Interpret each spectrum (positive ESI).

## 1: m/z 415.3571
398.2690:65 397.3466:32[C28H45O+ (H2O lost)] 271.2060:40[C19H27O+] 253.1952:24 203.1796:26[C15H23+] 200.0919:50 189.1639:33[C14H21+] 175.1483:35[C13H19+] 173.1326:25[C13H17+] 163.1482:36[C12H19+] 161.1325:46[C12H17+] 159.1169:27[C12H15+] 153.1275:34[C10H17O+] 149.1326:59[C11H17+] 147.1169:46[C11H15+] 135.1169:72[C10H15+] 133.1013:43[C10H13+] 127.1118:32[C8H15O+] 123.1169:37 121.1013:100 119.0856:62[C9H11+] 109.1013:83[C8H13+] 107.0856:54[C8H11+] 105.0700:26[C8H9+] 95.0856:84[C7H11+] 93.0700:45[C7H9+] 81.0700:65[C6H9+] 69.0700:28[C5H9+]
Annotation?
Ion formula C28H47O2+; adduct and structure open. Estimated probability 1.00. It comes off at 6.8 min.

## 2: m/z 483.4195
465.4088:43[C33H53O+ (H2O lost)] 203.1797:32[C15H23+] 189.1640:39[C14H21+] 177.1640:22[C13H21+] 175.1483:34[C13H19+] 173.1327:26[C13H17+] 163.1483:48[C12H19+] 161.1326:43[C12H17+] 153.1275:34[C10H17O+] 149.1327:60[C11H17+] 147.1169:42[C11H15+] 135.1170:69[C10H15+] 133.1013:39[C10H13+] 127.1119:37[C8H15O+] 125.0963:25[C8H13O+] 123.1169:53 121.1013:72 119.0857:33[C9H11+] 109.1013:99[C8H13+] 107.0856:58[C8H11+] 97.1013:32[C7H13+] 95.0856:100[C7H11+] 93.0700:37[C7H9+] 83.0856:23[C6H11+] 81.0700:67[C6H9+] 71.0857:24[C5H11+] 71.0493:24[C4H7O+] 69.0701:23[C5H9+]
What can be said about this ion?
Ion formula C33H55O2+; adduct and structure open. Estimated probability 0.97. It comes off at 6.9 min.

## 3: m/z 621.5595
621.5667:23[precursor] 603.5503:19[C43H71O+ (H2O lost)] 217.1952:15[C16H25+] 203.1796:21[C15H23+] 191.1796:15[C14H23+] 189.1639:22[C14H21+] 177.1639:27[C13H21+] 175.1482:23[C13H19+] 163.1482:42[C12H19+] 161.1326:25[C12H17+] 153.1275:22[C10H17O+] 149.1326:55[C11H17+] 147.1169:25[C11H15+] 137.1326:18[C10H17+] 135.1169:61[C10H15+] 133.1013:24[C10H13+] 127.1118:29[C8H15O+] 123.1169:59 121.1013:50 119.0856:23[C9H11+] 109.1013:100[C8H13+] 107.0856:44[C8H11+] 95.0856:94[C7H11+] 93.0700:26[C7H9+] 83.0856:16[C6H11+] 81.0700:67[C6H9+] 69.0700:18[C5H9+] 67.0544:15[C5H7+]
Identity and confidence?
Precursor ion composition C43H73O2+; no structure assigned. It comes off at 6.6 min.

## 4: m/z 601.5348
601.5343:100[precursor] 231.2107:22[C17H27+] 229.1951:28[C17H25+] 217.1951:20[C16H25+] 203.1795:33[C15H23+] 201.1639:20[C15H21+] 189.1638:30[C14H21+] 187.1482:19[C14H19+] 177.1638:19[C13H21+] 175.1482:28[C13H19+] 173.1326:28[C13H17+] 163.1481:43[C12H19+] 161.1325:36[C12H17+] 159.1169:37[C12H15+] 149.1325:47[C11H17+] 147.1168:30[C11H15+] 135.1169:54[C10H15+] 133.1012:28[C10H13+] 127.1118:20[C8H15O+] 123.1168:41 121.1012:62 119.0856:26[C9H11+] 109.1012:71[C8H13+] 107.0855:44[C8H11+] 105.0699:20[C8H9+] 95.0855:84[C7H11+] 93.0699:25[C7H9+] 81.0699:54[C6H9+]
Best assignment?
Precursor ion composition C43H69O+; no structure assigned. It comes off at 6.8 min.

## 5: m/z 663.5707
645.5602:21[C45H73O2+ (H2O lost)] 203.1797:30[C15H23+] 189.1641:24[C14H21+] 187.1483:18[C14H19+] 177.1639:18[C13H21+] 175.1483:27[C13H19+] 173.1326:25[C13H17+] 163.1483:29[C12H19+] 161.1327:35[C12H17+] 159.1170:27[C12H15+] 153.1275:34[C10H17O+] 149.1326:50[C11H17+] 147.1170:41[C11H15+] 145.1013:20[C11H13+] 135.1170:74[C10H15+] 133.1013:41[C10H13+] 127.1119:32[C8H15O+] 123.1169:50 121.1013:64 119.0857:38[C9H11+] 109.1013:100[C8H13+] 107.0856:62[C8H11+] 105.0700:29[C8H9+] 95.0856:98[C7H11+] 93.0700:46[C7H9+] 81.0700:94[C6H9+] 69.0700:22[C5H9+] 67.0544:18[C5H7+]
Best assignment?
Ion formula probably C45H75O3+. Estimated probability 0.59. It comes off at 6.9 min.

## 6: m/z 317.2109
317.2111:100[precursor] 299.2007:27[C20H27O2+ (H2O lost)] 281.1901:12[C20H25O+ (2 H2O lost)] 271.2058:18[C19H27O+ (CH2O2 lost)] 257.1900:8[C18H25O+ (C2H4O2 lost)] 253.1950:7[C19H25+ (CH2O2 + H2O lost)] 239.1795:21[C18H23+ (C2H6O3 lost)] 229.1224:20[C15H17O2+ (C5H12O lost)] 211.1119:10 191.1433:4[C13H19O+] 189.0913:11[C12H13O2+] 183.1171:6[C14H15+] 169.1012:20[C13H13+] 165.0911:19[C10H13O2+] 161.0962:6[C11H13O+] 149.1326:10[C11H17+] 147.0805:23[C10H11O+] 123.1169:32 121.1012:6 121.0648:6[C8H9O+] 119.0856:18[C9H11+] 109.1013:22[C8H13+] 107.0855:4[C8H11+] 105.0700:15[C8H9+] 95.0856:8[C7H11+] 83.0856:7[C6H11+] 81.0700:6[C6H9+] 69.0700:7[C5H9+]
What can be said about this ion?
Ion formula C20H29O3+; adduct and structure open. Estimated probability 1.00. It comes off at 6.8 min.

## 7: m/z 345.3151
345.3151:68[precursor] 327.3043:17[C24H39+ (H2O lost)] 259.2428:9[C19H31+ (C5H10O lost)] 205.1954:8[C15H25+] 203.1798:10[C15H23+] 191.1795:9[C14H23+] 177.1639:39[C13H21+] 163.1482:25[C12H19+] 153.1276:11[C10H17O+] 149.1326:56[C11H17+] 147.1170:7[C11H15+] 137.1326:12[C10H17+] 135.1169:46[C10H15+] 127.1118:16[C8H15O+] 123.1169:37 121.1012:36 119.0856:9[C9H11+] 111.1169:10[C8H15+] 109.1013:85[C8H13+] 107.0856:30[C8H11+] 97.1013:11[C7H13+] 95.0856:100[C7H11+] 93.0699:16[C7H9+] 83.0856:10[C6H11+] 81.0700:45[C6H9+] 71.0493:13[C4H7O+] 69.0700:14[C5H9+] 67.0544:9[C5H7+]
Best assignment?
Ion formula C24H41O+; adduct and structure open. Estimated probability 0.97. It comes off at 6.9 min.

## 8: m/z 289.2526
289.2526:78[precursor] 271.2418:48[C20H31+ (H2O lost)] 215.1794:17[C16H23+ (C4H10O lost)] 203.1796:100[C15H23+ (C5H10O lost)] 201.1642:18[C15H21+ (C5H12O lost)] 191.1797:17[C14H23+ (C6H10O lost)] 187.1483:28[C14H19+] 175.1484:17[C13H19+] 163.1483:19[C12H19+] 161.1325:22[C12H17+] 159.1169:16[C12H15+] 149.1326:94[C11H17+] 147.1169:32[C11H15+] 135.1170:34[C10H15+] 133.1014:26[C10H13+] 127.1118:62[C8H15O+] 123.1168:36 121.1012:67 119.0856:26[C9H11+] 109.1013:75[C8H13+] 107.0856:56[C8H11+] 95.0856:54[C7H11+] 93.0700:32[C7H9+] 86.0601:19 83.0855:19[C6H11+] 81.0700:40[C6H9+] 71.0493:30[C4H7O+] 69.0700:25[C5H9+]
What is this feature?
Ion formula C20H33O+; adduct and structure open. Estimated probability 1.00. It comes off at 7.0 min.

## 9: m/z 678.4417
678.4422:16[precursor] 321.2426:5[C20H33O3+] 277.2164:25[C18H29O2+] 235.1161:7 233.1901:17[C16H25O+] 191.0915:5[C8H15O5+] 175.0968:10[C8H15O4+] 165.0910:10[C10H13O2+] 147.0805:7[C10H11O+] 147.0653:11[C6H11O4+] 133.0861:15[C6H13O3+] 131.0704:14[C6H11O3+] 121.0649:12[C8H9O+] 111.0805:8[C7H11O+] 103.0391:100[C4H7O3+] 89.0597:21[C4H9O2+] 87.0441:41[C4H7O2+] 59.0495:5[C3H7O+] 57.0702:36[C4H9+]
Identity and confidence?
Likely formula C34H60O12 ([M+NH4]+, ion C34H64NO12+). Estimated probability 0.97. It comes off at 6.7 min.
Chance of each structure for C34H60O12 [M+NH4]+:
- 0.13 CC(C)(C)CC(C)(C)c1ccc(OCCOCCOCCOCCOCCOCCOCCOCCOCCOCC(=O)O)cc1 (in silico)
- 0.09 CCCCCCCCc1ccc(OCCOCCOCCOCCOCCOCCOCCOCCOCCOCC(=O)O)cc1
- 0.78 none of these

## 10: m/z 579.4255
299.2733:13[C22H35+] 233.2265:27[C17H29+] 193.1225:18[C12H17O2+] 187.1483:11[C14H19+] 177.1275:17[C12H17O+] 175.1119:21[C12H15O+] 173.1326:12[C13H17+] 165.1274:12[C11H17O+] 163.1481:27[C12H19+] 159.1169:13[C12H15+] 149.1326:17[C11H17+] 149.0962:20[C10H13O+] 147.1169:40[C11H15+] 137.1326:14[C10H17+] 135.1169:14[C10H15+] 123.1169:15 121.1012:100 119.0856:11[C9H11+] 113.0597:22[C6H9O2+] 109.1012:19[C8H13+] 107.0856:23[C8H11+] 97.1012:11[C7H13+] 95.0856:22[C7H11+] 83.0856:26[C6H11+] 81.0699:14[C6H9+] 69.0700:49[C5H9+] 69.0337:12[C4H5O+] 57.0702:14[C4H9+]
Identity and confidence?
Likely formula C34H58O7 ([M+H]+, ion C34H59O7+). Estimated probability 0.75. It comes off at 6.7 min.

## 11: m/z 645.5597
627.5517:50[C45H71O+ (H2O lost)] 215.1796:25[C16H23+] 203.1796:25[C15H23+] 201.1638:28[C15H21+] 189.1640:30[C14H21+] 187.1482:28[C14H19+] 175.1482:31[C13H19+] 173.1326:34[C13H17+] 163.1482:34[C12H19+] 161.1325:45[C12H17+] 159.1169:39[C12H15+] 153.1274:30[C10H17O+] 149.1326:51[C11H17+] 147.1169:45[C11H15+] 145.1012:27[C11H13+] 135.1169:68[C10H15+] 133.1013:39[C10H13+] 127.1118:31[C8H15O+] 123.1169:53 121.1012:64 119.0856:41[C9H11+] 109.1012:90[C8H13+] 107.0856:64[C8H11+] 105.0699:27[C8H9+] 95.0856:100[C7H11+] 93.0700:43[C7H9+] 81.0699:89[C6H9+] 69.0700:22[C5H9+]
Best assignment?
Level 4: C45H73O2+. It comes off at 6.8 min.

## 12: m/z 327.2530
309.2466:24 286.3106:24 268.3001:33 249.2212:16[C17H29O+ (C2H6O3 lost)] 231.2109:90[C17H27+ (C2H8O4 lost)] 205.1952:16[C15H25+] 161.1325:24[C12H17+] 155.0703:19[C8H11O3+] 149.1326:23[C11H17+] 147.1169:26[C11H15+] 137.1326:20[C10H17+] 135.1169:25[C10H15+] 133.1013:41[C10H13+] 123.1169:26 121.1012:36 119.0856:39[C9H11+] 115.0754:22[C6H11O2+] 109.1013:64[C8H13+] 107.0856:20[C8H11+] 105.0700:17[C8H9+] 101.0598:93[C5H9O2+] 97.1013:18[C7H13+] 95.0856:100[C7H11+] 93.0699:20[C7H9+] 83.0856:25[C6H11+] 81.0700:67[C6H9+] 69.0700:34[C5H9+] 67.0544:42[C5H7+]
What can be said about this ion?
Likely formula C19H34O4 ([M+H]+, ion C19H35O4+). Likely class: Fatty Acyls. Estimated probability 0.82. It comes off at 6.7 min.

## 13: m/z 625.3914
625.3918:100[precursor] 607.3817:8[C32H56NaO9+ (H2O lost)] 564.3945:10 563.3917:51[C31H56NaO7+ (CH2O3 lost)] 551.3559:4[C29H52NaO8+ (C3H6O2 lost)] 545.3814:3[C31H54NaO6+ (CH4O4 lost)] 453.2823:7[C23H42NaO7+] 203.0528:7[C6H12NaO6+] 201.0371:6[C6H10NaO6+] 185.0420:3[C6H10NaO5+] 169.0469:3[C6H10NaO4+] 147.1169:2[C11H15+] 113.0210:2[C3H6NaO3+] 109.1014:3[C8H13+] 95.0857:2[C7H11+]
Best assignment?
Likely formula C32H58O10 ([M+Na]+, ion C32H58NaO10+). Estimated probability 0.97. It comes off at 6.5 min.
Chance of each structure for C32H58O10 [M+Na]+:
- 0.22 Bionectriol B, CCC(C)CC(C)CC(C)C(OC1OC(CO)C(O)C(O)C1O)C(C)C=C(C)C(O)C(C)C=C(C)C(O)C(C)C(=O)O
- 0.78 none of these

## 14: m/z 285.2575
285.2579:100[precursor] 229.1951:9[C17H25+ (C4H8 lost)] 215.1798:12[C16H23+ (C5H10 lost)] 203.1797:12[C15H23+ (C6H10 lost)] 201.1642:6[C15H21+ (C6H12 lost)] 189.1641:15[C14H21+ (C7H12 lost)] 177.1638:8[C13H21+] 175.1483:19[C13H19+] 173.1328:6[C13H17+] 163.1483:12[C12H19+] 161.1326:16[C12H17+] 149.1327:16[C11H17+] 147.1169:11[C11H15+] 137.1327:21[C10H17+] 135.1169:12[C10H15+] 133.1014:9[C10H13+] 123.1169:15 121.1013:15 119.0857:10[C9H11+] 109.1013:23[C8H13+] 107.0856:14[C8H11+] 105.0700:6[C8H9+] 97.1013:7[C7H13+] 95.0856:29[C7H11+] 93.0700:6[C7H9+] 83.0856:7[C6H11+] 81.0700:23[C6H9+] 69.0700:9[C5H9+]
Annotation?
Ion formula C21H33+; adduct and structure open. Estimated probability 1.00. It comes off at 7.0 min.
Chance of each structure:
- 0.30 pregnanediol, CC(O)C1CCC2C3CCC4CC(O)CCC4(C)C3CCC12C as [M+H-2H2O]+
- 0.06 C=C1CCC(=CC=C2CCCC3(C)C(C)CCC23)CC1C as [M+H]+
- 0.03 bolasterone m, CC1CC2CC(O)CCC2(C)C2CCC3(C)C(CCC3(C)O)C12 as [M+H-2H2O]+
- 0.61 none of these

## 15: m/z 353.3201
353.3203:100[precursor] 257.2266:7[C19H29+ (C7H12 lost)] 243.2108:10[C18H27+] 229.1952:11[C17H25+] 215.1796:8[C16H23+] 203.1796:10[C15H23+] 189.1640:13[C14H21+] 187.1483:8[C14H19+] 175.1483:12[C13H19+] 173.1326:9[C13H17+] 163.1482:14[C12H19+] 161.1326:16[C12H17+] 159.1170:10[C12H15+] 149.1326:20[C11H17+] 147.1169:15[C11H15+] 135.1170:16[C10H15+] 133.1013:12[C10H13+] 123.1169:17 121.1013:20 119.0857:12[C9H11+] 109.1013:26[C8H13+] 107.0856:17[C8H11+] 105.0699:7[C8H9+] 97.1013:7[C7H13+] 95.0856:36[C7H11+] 93.0700:10[C7H9+] 81.0700:29[C6H9+] 69.0700:8[C5H9+]
What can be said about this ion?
Ion formula C26H41+; adduct and structure open. Likely class: Steroids and steroid derivatives. Estimated probability 0.93. It comes off at 7.0 min.

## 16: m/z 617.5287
617.5314:41[precursor] 599.5190:24[C43H67O+ (H2O lost)] 203.1796:21[C15H23+] 201.1639:25[C15H21+] 189.1640:25[C14H21+] 187.1483:34[C14H19+] 175.1483:29[C13H19+] 173.1326:33[C13H17+] 163.1482:28[C12H19+] 161.1325:45[C12H17+] 159.1169:41[C12H15+] 153.1275:32[C10H17O+] 149.1326:45[C11H17+] 147.1169:49[C11H15+] 145.1013:28[C11H13+] 135.1169:60[C10H15+] 133.1013:38[C10H13+] 127.1118:32[C8H15O+] 123.1169:41 121.1013:75 119.0856:43[C9H11+] 113.0962:22[C7H13O+] 109.1013:89[C8H13+] 107.0856:57[C8H11+] 105.0700:30[C8H9+] 95.0856:100[C7H11+] 93.0700:38[C7H9+] 81.0700:76[C6H9+]
What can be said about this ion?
Precursor ion composition C43H69O2+; no structure assigned. It comes off at 6.6 min.

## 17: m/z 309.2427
309.2447:31[precursor] 259.2059:19 249.2215:24 231.2109:100 205.1952:16 161.1325:23[C12H17+] 155.0704:31[C8H11O3+] 149.1326:21[C11H17+] 147.1169:24[C11H15+] 137.1326:15[C10H17+] 135.1170:25[C10H15+] 133.1013:43[C10H13+] 123.1169:25 121.1013:30 119.0856:45[C9H11+] 115.0755:16[C6H11O2+] 109.1013:68[C8H13+] 107.0856:23[C8H11+] 105.0700:20[C8H9+] 101.0598:95[C5H9O2+] 97.1013:14[C7H13+] 95.0856:96[C7H11+] 93.0700:21[C7H9+] 91.0542:15[C7H7+] 83.0856:24[C6H11+] 81.0700:68[C6H9+] 69.0700:33[C5H9+] 67.0544:39[C5H7+]
Best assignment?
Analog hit: FA 18:2 | [M+H-H2O]+ | delta +46.0055 | +CH2O2. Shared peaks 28, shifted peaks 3. Ion formula C19H33O3+. The link is tentative. May be an in-source fragment of scan 12. It comes off at 6.7 min.

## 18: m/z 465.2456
465.2452:34[precursor] 448.2393:9 447.2355:60[C23H36NaO7+ (H2O lost)] 345.2401:8[C20H34NaO3+] 291.2323:7[C19H31O2+] 199.0214:14[C6H8NaO6+] 181.0109:40[C6H6NaO5+] 163.1482:5[C12H19+] 161.1325:7[C12H17+] 159.1170:6[C12H15+] 153.0159:100[C5H6NaO4+] 149.1326:5[C11H17+] 139.1119:13[C9H15O+] 137.0211:17[C5H6NaO3+] 135.1170:6[C10H15+] 133.1013:6[C10H13+] 123.1170:6 121.1013:10 109.1013:12[C8H13+] 107.0856:6[C8H11+] 97.1013:5[C7H13+] 95.0856:17[C7H11+] 93.0699:6[C7H9+] 83.0856:6[C6H11+] 81.0700:12[C6H9+] 69.0700:15[C5H9+] 67.0544:5[C5H7+] 55.0182:5[C3H3O+]
Identity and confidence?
Likely formula C23H38O8 ([M+Na]+, ion C23H38NaO8+). Estimated probability 0.94. It comes off at 6.8 min.

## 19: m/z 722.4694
722.4676:16[precursor] 453.2706:9[C21H41O10+] 411.2605:28[C19H39O9+] 326.2074:38 321.2421:5[C20H33O3+] 312.1918:7 306.2793:19[C20H36NO+] 277.2163:23[C18H29O2+] 235.1160:7 233.1902:18[C16H25O+] 227.1392:22 199.1443:15 191.0914:7[C8H15O5+] 184.0735:8 175.0967:8[C8H15O4+] 165.0911:8[C10H13O2+] 147.0804:8[C10H11O+] 147.0653:12[C6H11O4+] 133.0861:16[C6H13O3+] 131.0704:13[C6H11O3+] 121.0649:10[C8H9O+] 103.0391:100[C4H7O3+] 89.0597:22[C4H9O2+] 87.0441:37[C4H7O2+] 86.0600:5 72.0809:28 59.0495:5[C3H7O+] 57.0702:33[C4H9+]
Best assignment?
Ion formula C36H68NO13+; adduct and structure open. Estimated probability 0.98. It comes off at 6.7 min.

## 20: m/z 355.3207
319.2988:32[C22H39O+ (2 H2O lost)] 301.2889:30 277.2887:20 214.1075:39 161.1326:16 149.1328:14[C11H17+] 147.1168:18 135.1171:19[C10H15+] 133.1015:25 125.1326:23[C9H17+] 123.1169:27 121.1014:25 119.0856:64 111.1169:54[C8H15+] 109.1013:46[C8H13+] 107.0856:22[C8H11+] 99.0442:18[C5H7O2+] 97.1013:100[C7H13+] 95.0856:65[C7H11+] 93.0700:18[C7H9+] 85.1012:21[C6H13+] 83.0856:77[C6H11+] 81.0700:52[C6H9+] 71.0856:31[C5H11+] 69.0700:66[C5H9+] 67.0544:19[C5H7+] 57.0702:43[C4H9+] 55.0546:24[C4H7+]
What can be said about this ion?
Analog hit: FA 22:1 | [M+H]+ | delta +15.9949 | +O. 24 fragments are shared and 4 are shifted. So [M+H]+ of C22H42O3. Treat the relationship as a lead only. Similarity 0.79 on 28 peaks. It comes off at 6.7 min.

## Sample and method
Organism or sample type: Alternaria
Mass spectrometer: Q Exactive
Preparation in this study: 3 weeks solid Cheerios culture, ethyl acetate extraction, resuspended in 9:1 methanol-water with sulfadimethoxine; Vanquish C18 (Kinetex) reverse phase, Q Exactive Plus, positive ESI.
Material: fungal culture extract
Method: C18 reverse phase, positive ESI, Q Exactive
Extract: ethyl acetate
Time: 3 weeks
Data set: Chemical and Genetic Fungal Diversity
